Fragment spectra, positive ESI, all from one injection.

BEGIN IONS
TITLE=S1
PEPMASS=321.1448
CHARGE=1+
86.0965 36 C5H12N+
93.0698 6 C7H9+
124.0759 3
124.1123 25 C8H14N+ (loss of C8H7NO5)
126.0221 6
132.1020 4 C6H14NO2+ (loss of C10H7NO3)
146.0602 9 C9H8NO+ (loss of C7H13NO4)
149.0962 8 C10H13O+ (loss of C6H8N2O4)
162.0549 35 C9H8NO2+ (loss of C7H13NO3)
190.0501 5 C10H8NO3+ (loss of C6H13NO2)
243.1131 13 C14H15N2O2+ (loss of C2H6O3)
257.1279 12 C15H17N2O2+ (loss of CH2O2 + H2O)
258.1124 22 C15H16NO3+ (loss of CH5NO2)
259.1158 4
275.1388 28 C15H19N2O3+ (loss of CH2O2)
284.1111 3
285.1232 100 C16H17N2O3+ (loss of 2 H2O)
286.1269 15
303.1336 21 C16H19N2O4+ (loss of H2O)
304.1177 13 C16H18NO5+ (loss of NH3)
304.1349 4
306.1333 8
END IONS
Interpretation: Composition C16H21N2O5+; not identified further. Confidence 0.94. Retention time: 3.0 min.

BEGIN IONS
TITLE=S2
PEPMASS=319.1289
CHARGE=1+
69.0701 5 C5H9+
86.0964 100 C5H12N+
87.0998 9
124.0759 3
146.0603 5 C9H8NO+ (loss of C7H11NO4)
188.0708 48 C11H10NO2+ (loss of C5H9NO3)
189.0742 11
205.0973 31 C11H13N2O2+ (loss of C5H6O3)
206.1007 7
226.0737 9
229.0972 9 C13H13N2O2+ (loss of C3H6O3)
240.0894 5
241.0970 39 C14H13N2O2+ (loss of C2H6O3)
242.1004 6
255.1126 5 C15H15N2O2+ (loss of CH2O2 + H2O)
256.0966 29 C15H14NO3+ (loss of CH5NO2)
257.1001 5
283.1075 44 C16H15N2O3+ (loss of 2 H2O)
284.0919 3
284.1112 7
301.1181 14 C16H17N2O4+ (loss of H2O)
302.1022 7 C16H16NO5+ (loss of NH3)
END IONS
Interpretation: Ion C16H19N2O5+, likely [M+H]+ of C16H18N2O5; structure open. Confidence 0.91. Retention time: 2.9 min.

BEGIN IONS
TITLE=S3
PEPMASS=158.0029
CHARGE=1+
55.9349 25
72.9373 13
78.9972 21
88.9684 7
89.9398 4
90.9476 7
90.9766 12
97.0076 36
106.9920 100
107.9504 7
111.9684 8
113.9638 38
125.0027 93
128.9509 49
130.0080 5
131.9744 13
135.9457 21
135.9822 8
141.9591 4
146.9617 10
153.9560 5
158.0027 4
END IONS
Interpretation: Unknown. Retention time: 3.0 min.

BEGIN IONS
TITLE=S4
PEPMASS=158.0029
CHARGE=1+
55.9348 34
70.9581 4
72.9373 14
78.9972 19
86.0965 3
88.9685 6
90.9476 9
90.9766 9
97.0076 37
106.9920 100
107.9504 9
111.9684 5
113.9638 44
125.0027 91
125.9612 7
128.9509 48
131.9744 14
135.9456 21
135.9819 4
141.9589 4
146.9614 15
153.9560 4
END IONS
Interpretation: No confident match or formula. Retention time: 2.8 min.

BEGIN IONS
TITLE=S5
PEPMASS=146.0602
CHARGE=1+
91.0541 4
105.9538 3
118.0651 100 C8H8N+ (loss of CO)
119.0685 9
123.9645 12
146.0601 41 C9H8NO+ (precursor)
END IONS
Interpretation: Composition C9H8NO+; not identified further. Confidence 1.00. Retention time: 2.9 min.

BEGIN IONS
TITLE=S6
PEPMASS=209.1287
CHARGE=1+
72.0811 21 C4H10N+ (loss of C7H7NO2)
84.9598 13
87.0441 11 C4H7O2+ (loss of C7H10N2)
114.0915 44 C6H12NO+ (loss of C5H5NO)
122.0966 54 C8H12N+ (loss of C3H5NO2)
123.0808 5 C8H11O+ (loss of C3H6N2O)
123.0999 6
124.0759 33 C7H10NO+ (loss of C4H7NO)
139.1233 34 C8H15N2+ (loss of C3H2O2)
149.1075 4
150.0915 11 C9H12NO+ (loss of C2H5NO)
164.1073 18 C10H14NO+ (loss of CH3NO)
165.0911 4 C10H13O2+ (loss of CH4N2)
167.1180 6 C9H15N2O+ (loss of C2H2O)
175.0968 5
181.1337 100 C10H17N2O+ (loss of CO)
182.1373 13
187.1394 16
191.1068 5
191.1180 5 C11H15N2O+ (loss of H2O)
192.1020 4
209.1286 7 C11H17N2O2+ (precursor)
END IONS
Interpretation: Composition C11H17N2O2+; not identified further. Confidence 0.93. Retention time: 2.8 min.

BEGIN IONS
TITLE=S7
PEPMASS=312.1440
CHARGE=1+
59.0495 4 C3H7O+
89.0596 5 C4H9O2+
96.0806 4 C6H10N+
110.0602 6 C6H8NO+
124.0758 100 C7H10NO+ (loss of C8H12O5)
125.0792 7
126.0914 3
138.0915 24 C8H12NO+ (loss of C7H10O5)
154.0863 3
166.0862 39 C9H12NO2+ (loss of C6H10O4)
167.0896 5
184.0968 3
194.1178 3
206.1178 7 C12H16NO2+ (loss of C3H6O4)
234.1123 18 C13H16NO3+ (loss of C2H6O3)
248.1278 8 C14H18NO3+ (loss of CH2O2 + H2O)
248.9006 5
252.1229 4
276.1227 16 C15H18NO4+ (loss of 2 H2O)
294.1331 28 C15H20NO5+ (loss of H2O)
295.1366 4
312.1438 28 C15H22NO6+ (precursor)
END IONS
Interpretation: Composition C15H22NO6+; not identified further. Confidence 0.99. Retention time: 3.0 min.

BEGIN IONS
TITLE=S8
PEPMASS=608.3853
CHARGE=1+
70.0654 7
72.0810 9
73.0650 4
84.0445 3
84.0808 3
86.0964 12
87.0441 14 C4H7O2+
89.0597 100 C4H9O2+
90.0631 5
91.8905 4
129.1024 3
133.0861 54 C6H13O3+
136.0757 3
144.0655 4
161.0921 5
169.8877 3
175.0971 3
177.1123 12 C8H17O4+
178.1157 2
315.7015 3
416.8291 3
463.2336 2
END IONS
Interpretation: Best structure, with high confidence: HO-PEG13-OH, OCCOCCOCCOCCOCCOCCOCCOCCOCCOCCOCCOCCOCCO (C26H54O14, [M+NH4]+). Likely class: Organooxygen compounds. Confidence 0.94. Retention time: 2.8 min.
Chance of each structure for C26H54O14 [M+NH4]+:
  94% HO-PEG13-OH, OCCOCCOCCOCCOCCOCCOCCOCCOCCOCCOCCOCCOCCO
  6% none of these

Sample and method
Sample origin: Homo sapiens
MS platform: Q Exactive
Study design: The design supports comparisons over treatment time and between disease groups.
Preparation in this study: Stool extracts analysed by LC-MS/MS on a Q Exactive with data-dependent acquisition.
Run details: clinical group: ulcerative colitis; time: week 6; material: feces
Data set: Untargeted Metabolomics Samples UCSD
